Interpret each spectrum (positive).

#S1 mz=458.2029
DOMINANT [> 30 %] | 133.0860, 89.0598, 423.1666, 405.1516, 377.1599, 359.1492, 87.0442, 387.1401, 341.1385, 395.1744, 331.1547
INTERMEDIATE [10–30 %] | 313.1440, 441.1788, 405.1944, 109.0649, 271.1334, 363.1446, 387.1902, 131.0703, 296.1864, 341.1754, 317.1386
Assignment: Assigned ions: 133.0860 C6H13O3+, 89.0598 C4H9O2+. Composition C21H32NO10+; not identified further. RT 5.4 min.

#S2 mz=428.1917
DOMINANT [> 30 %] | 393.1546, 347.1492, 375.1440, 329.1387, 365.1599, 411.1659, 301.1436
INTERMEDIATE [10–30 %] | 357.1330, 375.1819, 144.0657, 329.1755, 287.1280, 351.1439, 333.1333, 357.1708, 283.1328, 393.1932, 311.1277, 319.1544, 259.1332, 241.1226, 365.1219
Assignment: Fragment formulas: 393.1546 C20H25O8+, 375.1440 C20H23O7+, 347.1492 C19H23O6+, 329.1387 C19H21O5+. Composition C20H30NO9+; not identified further. RT 5.4 min.

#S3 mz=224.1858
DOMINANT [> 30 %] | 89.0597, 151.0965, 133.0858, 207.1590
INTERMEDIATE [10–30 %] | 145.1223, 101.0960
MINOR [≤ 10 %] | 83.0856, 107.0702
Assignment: Fragments: 207.1590 C10H23O4+, 151.0965 C6H15O4+, 89.0597 C4H9O2+. Best structure, with high confidence: Triethylene glycol monobutyl ether, CCCCOCCOCCOCCO (C10H22O4, [M+NH4]+). Class: Organooxygen compounds. RT 5.4 min.
Candidates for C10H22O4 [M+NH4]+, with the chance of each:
  Triethylene glycol monobutyl ether, CCCCOCCOCCOCCO, p=0.96
  something else, p=0.04

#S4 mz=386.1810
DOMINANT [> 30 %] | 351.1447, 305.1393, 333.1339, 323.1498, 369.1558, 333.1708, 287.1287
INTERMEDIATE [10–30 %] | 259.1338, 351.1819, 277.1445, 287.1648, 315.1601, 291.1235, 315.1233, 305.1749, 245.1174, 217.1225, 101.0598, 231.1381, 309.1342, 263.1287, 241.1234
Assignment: Fragment formulas: 351.1447 C18H23O7+, 305.1393 C17H21O5+. Likely formula C18H24O8 ([M+NH4]+, ion C18H28NO8+). RT 5.4 min.

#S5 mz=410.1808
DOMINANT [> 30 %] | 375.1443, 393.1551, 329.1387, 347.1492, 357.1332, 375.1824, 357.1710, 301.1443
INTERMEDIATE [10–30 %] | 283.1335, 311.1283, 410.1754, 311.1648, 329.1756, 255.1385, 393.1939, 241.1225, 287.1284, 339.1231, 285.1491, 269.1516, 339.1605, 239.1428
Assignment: Fragment formulas: 393.1551 C20H25O8+, 375.1443 C20H23O7+, 329.1387 C19H21O5+. Likely formula C20H24O8 ([M+NH4]+, ion C20H28NO8+). RT 5.4 min.

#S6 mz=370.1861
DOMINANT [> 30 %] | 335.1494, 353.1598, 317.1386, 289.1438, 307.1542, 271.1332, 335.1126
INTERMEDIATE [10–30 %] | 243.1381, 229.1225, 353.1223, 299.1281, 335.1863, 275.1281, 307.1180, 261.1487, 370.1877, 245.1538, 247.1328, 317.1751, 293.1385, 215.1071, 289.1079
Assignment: Assigned ions: 353.1598 C18H25O7+, 335.1494 C18H23O6+, 317.1386 C18H21O5+, 307.1542 C17H23O5+, 289.1438 C17H21O4+, 271.1332 C17H19O3+. Likely formula C18H24O7 ([M+NH4]+, ion C18H28NO7+). RT 5.5 min.

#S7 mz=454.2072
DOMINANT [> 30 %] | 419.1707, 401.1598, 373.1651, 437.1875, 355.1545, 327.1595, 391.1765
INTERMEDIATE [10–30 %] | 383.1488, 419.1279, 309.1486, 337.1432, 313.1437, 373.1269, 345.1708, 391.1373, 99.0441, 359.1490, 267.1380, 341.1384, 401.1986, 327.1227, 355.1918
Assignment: Fragment formulas: 419.1707 C22H27O8+, 401.1598 C22H25O7+, 391.1765 C21H27O7+, 373.1651 C21H25O6+, 355.1545 C21H23O5+, 327.1595 C20H23O4+. Likely formula C22H28O9 ([M+NH4]+, ion C22H32NO9+). Class: Prenol lipids. RT 5.5 min.

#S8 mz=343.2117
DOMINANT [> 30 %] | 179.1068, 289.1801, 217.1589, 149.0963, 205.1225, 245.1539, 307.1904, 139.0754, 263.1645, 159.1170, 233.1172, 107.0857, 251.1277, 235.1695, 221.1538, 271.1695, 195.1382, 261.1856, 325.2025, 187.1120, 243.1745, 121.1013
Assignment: Fragments: 289.1801 C18H25O3+, 179.1068 C11H15O2+. Likely formula C18H30O6 ([M+H]+, ion C18H31O6+). RT 5.5 min.

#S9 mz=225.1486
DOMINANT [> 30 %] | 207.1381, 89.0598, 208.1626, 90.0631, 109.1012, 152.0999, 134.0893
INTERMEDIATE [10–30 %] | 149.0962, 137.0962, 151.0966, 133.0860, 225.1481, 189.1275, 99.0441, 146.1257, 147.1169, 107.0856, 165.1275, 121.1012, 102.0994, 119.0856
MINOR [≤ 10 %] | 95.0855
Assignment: Fragments: 207.1381 C13H19O2+, 149.0962 C10H13O+, 137.0962 C9H13O+, 109.1012 C8H13+. Likely formula C13H20O3 ([M+H]+, ion C13H21O3+). RT 5.5 min.

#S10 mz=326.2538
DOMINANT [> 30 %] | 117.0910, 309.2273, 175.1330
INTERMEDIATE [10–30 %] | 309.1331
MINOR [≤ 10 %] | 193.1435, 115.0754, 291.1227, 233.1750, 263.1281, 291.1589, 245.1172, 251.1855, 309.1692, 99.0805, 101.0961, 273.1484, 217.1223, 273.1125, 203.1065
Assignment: Likely formula C15H32O6 ([M+NH4]+, ion C15H36NO6+). Class: Organooxygen compounds. RT 5.5 min.

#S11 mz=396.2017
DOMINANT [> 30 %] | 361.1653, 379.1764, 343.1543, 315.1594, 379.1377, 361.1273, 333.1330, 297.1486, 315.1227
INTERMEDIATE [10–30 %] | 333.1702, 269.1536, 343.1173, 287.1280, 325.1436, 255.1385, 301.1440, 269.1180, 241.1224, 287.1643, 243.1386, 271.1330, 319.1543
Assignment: Fragments: 379.1764 C20H27O7+, 361.1653 C20H25O6+, 343.1543 C20H23O5+, 333.1330 C18H21O6+, 315.1594 C19H23O4+, 297.1486 C19H21O3+. Likely formula C20H26O7 ([M+NH4]+, ion C20H30NO7+). RT 5.6 min.

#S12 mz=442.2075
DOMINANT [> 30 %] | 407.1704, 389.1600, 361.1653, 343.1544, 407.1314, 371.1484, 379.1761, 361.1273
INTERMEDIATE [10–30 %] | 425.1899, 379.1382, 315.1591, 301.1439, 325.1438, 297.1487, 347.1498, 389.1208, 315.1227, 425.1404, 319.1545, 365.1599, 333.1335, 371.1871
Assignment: Likely formula C21H28O9 ([M+NH4]+, ion C21H32NO9+). RT 5.6 min.

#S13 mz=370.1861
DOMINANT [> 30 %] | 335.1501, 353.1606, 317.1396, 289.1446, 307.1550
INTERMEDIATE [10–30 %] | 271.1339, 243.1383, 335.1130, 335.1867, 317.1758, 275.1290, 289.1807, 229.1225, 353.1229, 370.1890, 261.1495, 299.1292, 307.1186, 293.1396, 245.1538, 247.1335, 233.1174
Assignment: Peaks explained: 353.1606 C18H25O7+, 335.1501 C18H23O6+, 317.1396 C18H21O5+, 289.1446 C17H21O4+. Likely formula C18H24O7 ([M+NH4]+, ion C18H28NO7+). RT 5.6 min.

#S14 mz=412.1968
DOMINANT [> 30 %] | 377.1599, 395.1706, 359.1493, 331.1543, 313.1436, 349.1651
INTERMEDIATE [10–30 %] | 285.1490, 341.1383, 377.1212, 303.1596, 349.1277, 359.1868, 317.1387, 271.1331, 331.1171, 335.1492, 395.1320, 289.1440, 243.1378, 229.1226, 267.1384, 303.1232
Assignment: Fragments: 395.1706 C20H27O8+, 377.1599 C20H25O7+, 359.1493 C20H23O6+. Likely formula C20H26O8 ([M+NH4]+, ion C20H30NO8+). RT 5.6 min.

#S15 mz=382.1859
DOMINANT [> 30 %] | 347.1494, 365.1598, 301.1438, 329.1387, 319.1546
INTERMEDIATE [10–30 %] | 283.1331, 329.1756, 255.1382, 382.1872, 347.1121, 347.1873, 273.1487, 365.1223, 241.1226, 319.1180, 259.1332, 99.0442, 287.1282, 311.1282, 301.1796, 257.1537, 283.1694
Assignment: Likely formula C19H24O7 ([M+NH4]+, ion C19H28NO7+). RT 5.6 min.

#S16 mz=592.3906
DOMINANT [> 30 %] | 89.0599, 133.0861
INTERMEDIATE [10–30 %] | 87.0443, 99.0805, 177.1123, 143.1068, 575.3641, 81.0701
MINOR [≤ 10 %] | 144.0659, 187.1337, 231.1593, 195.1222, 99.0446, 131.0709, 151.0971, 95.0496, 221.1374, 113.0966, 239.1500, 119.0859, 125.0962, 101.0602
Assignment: Fragments: 133.0861 C6H13O3+, 89.0599 C4H9O2+. Likely formula C26H54O13 ([M+NH4]+, ion C26H58NO13+). Class: Organooxygen compounds. RT 5.6 min.

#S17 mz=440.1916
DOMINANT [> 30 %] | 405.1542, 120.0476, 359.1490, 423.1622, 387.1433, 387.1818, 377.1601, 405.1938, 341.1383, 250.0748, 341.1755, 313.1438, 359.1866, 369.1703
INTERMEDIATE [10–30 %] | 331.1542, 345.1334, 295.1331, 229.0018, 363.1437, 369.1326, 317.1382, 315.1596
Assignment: Likely formula C21H26O9 ([M+NH4]+, ion C21H30NO9+). RT 5.6 min.

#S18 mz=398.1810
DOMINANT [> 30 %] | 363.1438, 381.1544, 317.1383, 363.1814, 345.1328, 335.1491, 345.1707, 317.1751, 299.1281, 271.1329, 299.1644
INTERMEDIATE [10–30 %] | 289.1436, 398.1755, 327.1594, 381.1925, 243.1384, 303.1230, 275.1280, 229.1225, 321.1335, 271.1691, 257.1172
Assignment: Fragments: 381.1544 C19H25O8+, 363.1438 C19H23O7+, 317.1383 C18H21O5+. Likely formula C19H24O8 ([M+NH4]+, ion C19H28NO8+). RT 5.7 min.

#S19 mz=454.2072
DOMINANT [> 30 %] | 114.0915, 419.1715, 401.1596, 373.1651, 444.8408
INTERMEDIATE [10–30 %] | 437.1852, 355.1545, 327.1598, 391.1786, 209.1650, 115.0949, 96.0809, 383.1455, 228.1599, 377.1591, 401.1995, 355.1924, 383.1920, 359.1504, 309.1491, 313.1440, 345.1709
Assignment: Peaks explained: 419.1715 C22H27O8+, 401.1596 C22H25O7+, 373.1651 C21H25O6+, 355.1545 C21H23O5+. Composition C22H32NO9+; not identified further. RT 5.7 min.

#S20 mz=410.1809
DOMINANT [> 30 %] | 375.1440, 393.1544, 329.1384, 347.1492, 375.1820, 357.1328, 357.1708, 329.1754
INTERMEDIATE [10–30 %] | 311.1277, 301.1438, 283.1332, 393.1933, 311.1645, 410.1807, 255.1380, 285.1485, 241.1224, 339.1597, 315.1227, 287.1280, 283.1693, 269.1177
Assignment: Fragment formulas: 393.1544 C20H25O8+, 375.1440 C20H23O7+, 329.1384 C19H21O5+. Likely formula C20H24O8 ([M+NH4]+, ion C20H28NO8+). RT 5.7 min.

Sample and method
Source given for the study: environmental samples
Mass spectrometer: Q Exactive
Study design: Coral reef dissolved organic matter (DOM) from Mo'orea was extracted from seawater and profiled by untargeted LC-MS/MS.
Method: Q Exactive LC-MS/MS, PPL extract
Setting: coral reef, Mo'orea
Material: seawater DOM (PPL extract)
Study: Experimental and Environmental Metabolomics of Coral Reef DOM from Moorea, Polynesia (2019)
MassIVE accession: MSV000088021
